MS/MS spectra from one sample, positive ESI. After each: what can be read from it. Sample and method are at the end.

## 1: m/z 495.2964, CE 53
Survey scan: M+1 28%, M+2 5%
<15%: 55.033 56.050 [C3H6N+] 58.065 [C3H8N+] 72.081 [C4H10N+] 91.054 [C7H7+] 95.049 [C6H7O+] 98.096 [C6H12N+] 103.054 [C8H7+] 104.062 [C8H8+•] 107.049 [C7H7O+] 110.097 [C7H12N+] 113.071 [C5H9N2O+] 131.049 [C9H7O+] 213.091 [C14H13O2+] 253.086 [C16H13O3+] 271.096 [C16H15O4+]. 15-50%: 100.076 [C5H10NO+] 112.112 [C7H14N+] 155.118 [C8H15N2O+] 225.091 [C15H13O2+]. >50%: 84.081 [C5H10N+] 495.297 [precursor].
What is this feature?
Ion C28H39N4O4+, likely [M+H]+ of C28H38N4O4; structure open. It comes off at 464 s.
Structure candidates for C28H38N4O4 [M+H]+, most likely first: O=C1CC2NCCCNCCCCN(CCCN1)C(=O)CCc1ccc(O)c(c1)Oc1ccc2cc1 (in silico) (12%) | not listed (88%)

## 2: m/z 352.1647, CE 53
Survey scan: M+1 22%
<15%: 79.054 90.091 105.070 128.050 143.073 160.076 [C10H10NO+ loss of C10H12N2O2]. 15-50%: 67.054 91.054 103.054 [C8H7+] 120.081 [C8H10N+] 142.065 [C10H8N+] 144.081 [C10H10N+] 146.060 [C9H8NO+] 170.060 [C11H8NO+ loss of C9H14N2O2] 352.165 [precursor]. >50%: 72.081 115.054 [C9H7+] 117.057 [C8H7N+•] 130.065 [C9H8N+] 132.081 [C9H10N+] 159.092 [C10H11N2+ loss of C10H11NO3] 335.139 [C20H19N2O3+ loss of NH3].
What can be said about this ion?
Formula C20H21N3O3, ion [M+H]+. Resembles Trp-Phe (NC(Cc1c[nH]c2ccccc12)C(=O)NC(Cc1ccccc1)C(=O)O) but not peak for peak; possibly an isomer. Compound class: Organic acids and derivatives / Carboxylic acids and derivatives. It comes off at 471 s.

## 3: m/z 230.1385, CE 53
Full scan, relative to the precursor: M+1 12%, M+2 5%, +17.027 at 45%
<15%: 55.964 57.034 [C3H5O+ loss of C8H15NO3] 58.065 60.081 [C3H10N+ loss of C8H10O4] 69.034 [C4H5O+ loss of C7H15NO3] 70.065 71.069 84.081 92.001 144.102 171.065 [C8H11O4+ loss of C3H9N] 195.095. 15-50%: 230.139 [precursor]. >50%: 85.029 [C4H5O2+ loss of C7H15NO2].
Which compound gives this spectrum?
CAR 4:1, C11H19NO4, [M+H]+; acylcarnitine by its class-specific fragments. It comes off at 432 s.

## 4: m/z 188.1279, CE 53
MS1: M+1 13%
<15%: 64.928 90.055 [C3H8NO2+ loss of C6H10O] 92.000 92.005 112.076 117.885 123.964 146.980 182.054. >50%: 84.081 [C5H10N+ loss of C4H8O3] 130.086 [C6H12NO2+ loss of C3H6O].
Annotation?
Ion C9H18NO3+, likely [M+H]+ of C9H17NO3; structure open. It comes off at 468 s.
Structure candidates for C9H17NO3 [M+H]+, most likely first: CC(=O)CC(C)NC(C)(C)C(=O)O (18%) | CC(=O)CC(C)(C)NC(C)C(=O)O (in silico) (7%) | not listed (75%)

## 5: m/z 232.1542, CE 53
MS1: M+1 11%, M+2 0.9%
<15%: 57.034 [C3H5O+ loss of C8H17NO3] 58.037 58.065 60.081 [C3H10N+ loss of C8H12O4] 61.084 71.049 [C4H7O+ loss of C7H15NO3] 84.081 [C5H10N+ loss of C6H12O4] 85.084 92.000 92.006 145.106 173.081 174.084. >50%: 85.029 [C4H5O2+ loss of C7H17NO2] 86.032.
Annotation?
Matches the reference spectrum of CAR 4:0: C11H21NO4, ion [M+H]+. It comes off at 422 s.

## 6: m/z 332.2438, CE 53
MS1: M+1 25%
<15%: 55.055 [C4H7+] 56.050 57.034 [C3H5O+] 58.065 60.081 [C3H10N+] 62.991 69.070 [C5H9+] 78.943 84.081 92.004 93.070 290.308. >50%: 85.029 [C4H5O2+] 332.243 [precursor].
Best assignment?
Lipid: CAR 10:0;O (C17H33NO5, [M+H]+). It comes off at 426 s.

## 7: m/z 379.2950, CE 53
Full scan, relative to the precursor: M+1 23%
<15%: 53.039 [C4H5+] 55.055 [C4H7+] 65.039 [C5H5+] 79.054 [C6H7+] 92.004 95.049 [C6H7O+] 95.086 [C7H11+] 105.070 [C8H9+] 115.054 [C9H7+] 117.070 [C9H9+] 120.006 128.062 [C10H8+•] 129.070 [C10H9+] 147.081 [C10H11O+] 151.078 163.075 [C10H11O2+]. 15-50%: 67.054 [C5H7+] 72.081 [C4H10N+] 81.070 [C6H9+] 91.054 [C7H7+] 361.285 [C22H37N2O2+ loss of H2O]. >50%: 379.295 [precursor].
Which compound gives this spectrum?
Formula only (level 4): C22H38N2O3, [M+H]+. It comes off at 419 s.

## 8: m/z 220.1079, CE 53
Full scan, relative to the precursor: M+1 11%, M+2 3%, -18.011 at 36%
<15%: 53.039 79.054 80.050 [C5H6N+ loss of C6H8N2O2] 81.045 [C4H5N2+ loss of C7H9NO2] 94.065 106.065 107.061 [C6H7N2+ loss of C5H7NO2] 108.044 120.081 130.066 [C9H8N+ loss of C2H6N2O2] 131.060 132.068 145.076 147.092 [C9H11N2+ loss of C2H3NO2] 157.076 [C10H9N2+ loss of CH5NO2] 158.072 159.079 202.070. 15-50%: 68.050 [C4H6N+ loss of C7H8N2O2] 174.103 [C10H12N3+ loss of CH2O2]. >50%: 95.060 [C5H7N2+ loss of C6H7NO2] 202.098 [C11H12N3O+ loss of H2O].
What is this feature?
Ion C11H14N3O2+, likely [M+H]+ of C11H13N3O2; structure open. It comes off at 435 s.
Structure candidates for C11H13N3O2 [M+H]+, most likely first: O=Cc1ccc(CO)n1CCc1c[nH]cn1 (in silico) (15%) | 2-(1H-imidazol-5-yl)-4-(1H-pyrrol-3-yl)butanoic acid, O=C(O)C(CCc1cc[nH]c1)c1cnc[nH]1 (3%) | not listed (82%)

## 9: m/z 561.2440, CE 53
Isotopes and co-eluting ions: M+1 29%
<15%: 51.023 53.039 [C4H5+] 55.055 [C4H7+] 70.065 [C4H8N+] 79.054 [C6H7+] 92.000 92.005 105.045 [C6H5N2+] 109.959 237.160 [C13H21N2O2+] 445.050. 15-50%: 91.054 [C7H7+] 93.070 [C7H9+] 95.049 [C6H7O+] 103.054 [C8H7+] 561.244 [precursor]. >50%: 72.081 [C4H10N+] 107.049 [C7H7O+] 121.065 [C8H9O+] 149.060 [C9H9O2+] 220.133 [C13H18NO2+] 385.212 [C22H29N2O4+ loss of C6H8O6].
What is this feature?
The ion is C28H37N2O10+. Likely class: Organooxygen compounds. It comes off at 432 s.

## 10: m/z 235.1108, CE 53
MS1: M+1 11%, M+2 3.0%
<15%: 82.910 84.044 [C4H6NO+ loss of C5H13NO2S] 235.109 [precursor]. 15-50%: 56.050 [C3H6N+ loss of C6H13NO3S] 92.005 127.087 [C6H11N2O+ loss of C3H8O2S] 147.048 [C6H11O2S+ loss of C3H8N2O] 175.090 [C7H15N2OS+ loss of C2H4O2]. >50%: 61.011 [C2H5S+ loss of C7H14N2O3] 104.053 [C4H10NS+ loss of C5H9NO3] 164.074 [C6H14NO2S+ loss of C3H5NO].
Identity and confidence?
Ion C9H19N2O3S+, likely [M+H]+ of C9H18N2O3S; structure open. Likely class: Carboxylic acids and derivatives. It comes off at 439 s.
Structure candidates for C9H18N2O3S [M+H]+, most likely first: COC(=O)C(CCSC)NC(=O)C(C)N (in silico) (20%) | not listed (80%)

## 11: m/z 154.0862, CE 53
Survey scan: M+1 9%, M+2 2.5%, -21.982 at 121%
<15%: 65.039 [C5H5+ loss of C3H7NO2] 67.054 [C5H7+ loss of C3H5NO2] 91.055 [C7H7+ loss of CH5NO2] 92.002 93.057 [C6H7N+•] 94.065 [C6H8N+ loss of C2H4O2] 108.045 [C6H6NO+ loss of C2H6O] 113.034 124.076 [C7H10NO+ loss of CH2O]. 15-50%: 108.081 [C7H10N+ loss of CH2O2] 136.076 [C8H10NO+ loss of H2O]. >50%: 154.086 [precursor].
What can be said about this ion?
Ion C8H12NO2+, likely [M+H]+ of C8H11NO2; structure open. Likely class: Pyridines and derivatives. It comes off at 413 s.
Structure candidates for C8H11NO2 [M+H]+, most likely first: 4-Deoxypyridoxine, Cc1ncc(CO)c(C)c1O (36%) | 5-(hydroxymethyl)-2,6-dimethylpyridin-3-ol, Cc1nc(C)c(CO)cc1O (4%) | 4-(hydroxymethyl)-2,5-dimethylpyridin-3-ol, Cc1cnc(C)c(O)c1CO (3%) | not listed (57%)

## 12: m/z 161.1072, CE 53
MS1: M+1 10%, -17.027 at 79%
<15%: 91.054 [C7H7+ loss of C3H6N2] 95.049 103.054 [C8H7+ loss of C2H6N2] 115.054 [C9H7+ loss of CH6N2] 116.062 117.057 117.070 [C9H9+ loss of CH4N2] 127.055 128.050 145.065 155.061. 15-50%: 143.073 [C10H9N+•]. >50%: 144.081 [C10H10N+ loss of NH3].
Best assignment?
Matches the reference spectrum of Tryptamine. Formula C10H12N2, ion [M+H]+, structure NCCc1c[nH]c2ccccc12. It comes off at 454 s.

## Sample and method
Source: Mus musculus
Mass spectrometer: Thermo Q Exactive Orbitrap
Time: 4 h after injection
Material: duodenum intestinal content
Treatment: vehicle (saline)
Run details: sample source: Intestinal content; treatment group: Vehicle
Study: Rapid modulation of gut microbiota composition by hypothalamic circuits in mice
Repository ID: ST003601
